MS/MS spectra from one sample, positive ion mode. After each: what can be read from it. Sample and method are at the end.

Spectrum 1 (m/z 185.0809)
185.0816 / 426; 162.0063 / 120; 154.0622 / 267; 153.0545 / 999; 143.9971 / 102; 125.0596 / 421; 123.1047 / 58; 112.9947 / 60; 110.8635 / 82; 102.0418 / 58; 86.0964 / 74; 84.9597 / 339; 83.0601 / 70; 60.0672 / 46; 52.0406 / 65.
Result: Composition C9H13O4+; not identified further. Another ion of the same compound would help confirm this. Confidence 0.94. Eluted at 165 s.
Peak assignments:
m/z 185.0816 C9H13O4+ (precursor)
m/z 154.0622 C8H10O3+•
m/z 153.0545 C8H9O3+ (loss of CH4O)
m/z 125.0596 C7H9O2+ (loss of C2H4O2)

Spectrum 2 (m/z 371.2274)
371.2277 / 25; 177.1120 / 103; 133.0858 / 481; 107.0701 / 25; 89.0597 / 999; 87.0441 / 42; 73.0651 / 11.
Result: Composition C16H35O9+; not identified further. Likely class: Organooxygen compounds. Confidence 0.99. Eluted at 148 s.
Peak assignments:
m/z 371.2277 C16H35O9+ (precursor)
m/z 177.1120 C8H17O4+
m/z 133.0858 C6H13O3+
m/z 89.0597 C4H9O2+
m/z 87.0441 C4H7O2+

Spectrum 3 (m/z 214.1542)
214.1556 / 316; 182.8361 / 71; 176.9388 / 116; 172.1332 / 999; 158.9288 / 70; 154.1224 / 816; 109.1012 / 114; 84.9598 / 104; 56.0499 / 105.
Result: Composition C10H20N3O2+; not identified further. Confidence 0.99. Eluted at 166 s.
Peak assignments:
m/z 214.1556 C10H20N3O2+ (precursor)
m/z 172.1332 C9H18NO2+ (loss of CH2N2)
m/z 154.1224 C9H16NO+ (loss of CH4N2O)
m/z 109.1012 C8H13+
m/z 56.0499 C3H6N+

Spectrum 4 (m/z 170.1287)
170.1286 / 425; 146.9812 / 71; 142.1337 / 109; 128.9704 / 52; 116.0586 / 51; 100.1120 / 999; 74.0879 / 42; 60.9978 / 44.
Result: Ion C8H16N3O+, likely [M+H]+ of C8H15N3O; structure open. Confidence 0.97. Eluted at 149 s.
Candidates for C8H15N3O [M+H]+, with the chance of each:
2-amino-4-pentyl-1,4-dihydroimidazol-5-one, CCCCCC1N=C(N)NC1=O: 34%
2-amino-4-butyl-3-methyl-4H-imidazol-5-one, CCCCC1C(=O)N=C(N)N1C: 7%
none of these: 59%
Peak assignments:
m/z 170.1286 C8H16N3O+ (precursor)
m/z 142.1337 C7H16N3+ (loss of CO)
m/z 100.1120 C6H14N+ (loss of C2H2N2O)

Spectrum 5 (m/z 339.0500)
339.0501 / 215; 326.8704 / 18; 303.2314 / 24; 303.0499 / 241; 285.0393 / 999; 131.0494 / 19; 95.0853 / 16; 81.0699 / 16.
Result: Composition C18H11O7+; not identified further. Confidence 0.94. Eluted at 259 s.
Peak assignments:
m/z 339.0501 C18H11O7+ (precursor)
m/z 285.0393 C15H9O6+ (loss of C3H2O)

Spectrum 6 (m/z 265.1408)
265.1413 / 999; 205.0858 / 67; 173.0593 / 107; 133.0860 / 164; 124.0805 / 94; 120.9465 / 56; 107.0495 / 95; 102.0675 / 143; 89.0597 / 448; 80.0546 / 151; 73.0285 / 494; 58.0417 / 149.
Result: Composition C13H22NaO4+; not identified further. Another ion of the same compound would help confirm this. Confidence 0.93. Eluted at 192 s.
Peak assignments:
m/z 265.1413 C13H22NaO4+ (precursor)
m/z 133.0860 C6H13O3+
m/z 107.0495 C7H7O+
m/z 89.0597 C4H9O2+
m/z 73.0285 C3H5O2+

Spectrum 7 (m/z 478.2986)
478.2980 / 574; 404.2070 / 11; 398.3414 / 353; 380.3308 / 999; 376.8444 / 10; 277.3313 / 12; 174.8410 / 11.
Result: Composition C27H44NO4S+; not identified further. Confidence 0.92. Eluted at 253 s.
Peak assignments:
m/z 478.2980 C27H44NO4S+ (precursor)
m/z 398.3414 C27H44NO+ (loss of SO3)
m/z 380.3308 C27H42N+ (loss of H2O4S)

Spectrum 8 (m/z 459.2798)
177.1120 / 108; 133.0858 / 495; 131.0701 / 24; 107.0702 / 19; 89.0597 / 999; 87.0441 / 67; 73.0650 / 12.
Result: C20H42O11, seen as [M+H]+; assigned to decaethylene glycol, OCCOCCOCCOCCOCCOCCOCCOCCOCCOCCO. Likely class: Organooxygen compounds. Confidence 0.92. Eluted at 167 s.
Candidates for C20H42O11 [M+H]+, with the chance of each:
decaethylene glycol, OCCOCCOCCOCCOCCOCCOCCOCCOCCOCCO: 92%
none of these: 8%
Peak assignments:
m/z 177.1120 C8H17O4+ from *CCOCCOCCOCCO
m/z 133.0858 C6H13O3+ from *CCOCCOCCO
m/z 89.0597 C4H9O2+ from *CCOCCO
m/z 87.0441 C4H7O2+

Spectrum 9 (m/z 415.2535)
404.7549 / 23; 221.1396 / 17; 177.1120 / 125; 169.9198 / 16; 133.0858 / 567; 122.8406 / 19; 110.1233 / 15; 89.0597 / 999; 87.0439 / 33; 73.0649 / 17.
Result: C18H38O10, seen as [M+H]+; assigned to Nonaethylene glycol, OCCOCCOCCOCCOCCOCCOCCOCCOCCO. Confidence 0.92. Eluted at 160 s.
Candidates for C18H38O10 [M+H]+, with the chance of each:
Nonaethylene glycol, OCCOCCOCCOCCOCCOCCOCCOCCOCCO: 92%
none of these: 8%
Peak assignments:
m/z 177.1120 C8H17O4+ from *CCOCCOCCOCCO
m/z 133.0858 C6H13O3+ from *CCOCCOCCO
m/z 89.0597 C4H9O2+ from *CCOCCO

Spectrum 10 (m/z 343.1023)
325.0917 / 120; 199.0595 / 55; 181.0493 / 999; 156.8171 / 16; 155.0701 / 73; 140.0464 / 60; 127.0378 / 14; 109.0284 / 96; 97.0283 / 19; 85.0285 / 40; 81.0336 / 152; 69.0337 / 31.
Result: Level 3: related to the [M+H-H2O]+ ion of Glucopyranose, 1-O-[(2E)-3-(2-hydroxyphenyl)-1-oxo-2-propen-1-yl]-, O=C(C=Cc1ccccc1O)OC1OC(CO)C(O)C(O)C1O, with +H2O2 (+34.0055 Da). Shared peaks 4, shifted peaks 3. Ion formula C15H19O9+. The formula is firmer than the structure. Eluted at 181 s.
Peak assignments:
m/z 325.0917 C15H17O8+ (loss of H2O)
m/z 199.0595 C9H11O5+
m/z 181.0493 C9H9O4+
m/z 109.0284 C6H5O2+
m/z 85.0285 C4H5O2+
m/z 81.0336 C5H5O+
m/z 69.0337 C4H5O+

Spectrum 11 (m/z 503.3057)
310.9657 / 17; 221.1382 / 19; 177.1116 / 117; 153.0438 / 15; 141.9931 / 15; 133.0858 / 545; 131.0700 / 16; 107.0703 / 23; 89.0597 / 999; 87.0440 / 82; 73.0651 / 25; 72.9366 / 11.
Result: Putatively undecaethylene glycol (C22H46O12, [M+H]+): OCCOCCOCCOCCOCCOCCOCCOCCOCCOCCOCCO. Eluted at 174 s.
Peak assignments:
m/z 221.1382 C10H21O5+ from *CCOCCOCCOCCOCCO
m/z 177.1116 C8H17O4+ from *CCOCCOCCOCCO
m/z 133.0858 C6H13O3+ from *CCOCCOCCO
m/z 131.0700 C6H11O3+
m/z 107.0703 C4H11O3+ from *OCCOCCO
m/z 89.0597 C4H9O2+ from *CCOCCO
m/z 87.0440 C4H7O2+

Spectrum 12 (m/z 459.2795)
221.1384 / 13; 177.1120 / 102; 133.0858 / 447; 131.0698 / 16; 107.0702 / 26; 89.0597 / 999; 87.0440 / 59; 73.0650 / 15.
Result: C20H42O11, seen as [M+H]+; assigned to decaethylene glycol, OCCOCCOCCOCCOCCOCCOCCOCCOCCOCCO. Likely class: Organooxygen compounds. Confidence 0.92. Eluted at 190 s.
Candidates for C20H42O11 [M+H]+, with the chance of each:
decaethylene glycol, OCCOCCOCCOCCOCCOCCOCCOCCOCCOCCO: 92%
none of these: 8%
Peak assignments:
m/z 177.1120 C8H17O4+ from *CCOCCOCCOCCO
m/z 133.0858 C6H13O3+ from *CCOCCOCCO
m/z 89.0597 C4H9O2+ from *CCOCCO
m/z 87.0440 C4H7O2+

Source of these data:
MS platform: Q Exactive
Sample metadata: run type: pooled QC; method: C18 reversed-phase, positive mode, Q Exactive DDA
Data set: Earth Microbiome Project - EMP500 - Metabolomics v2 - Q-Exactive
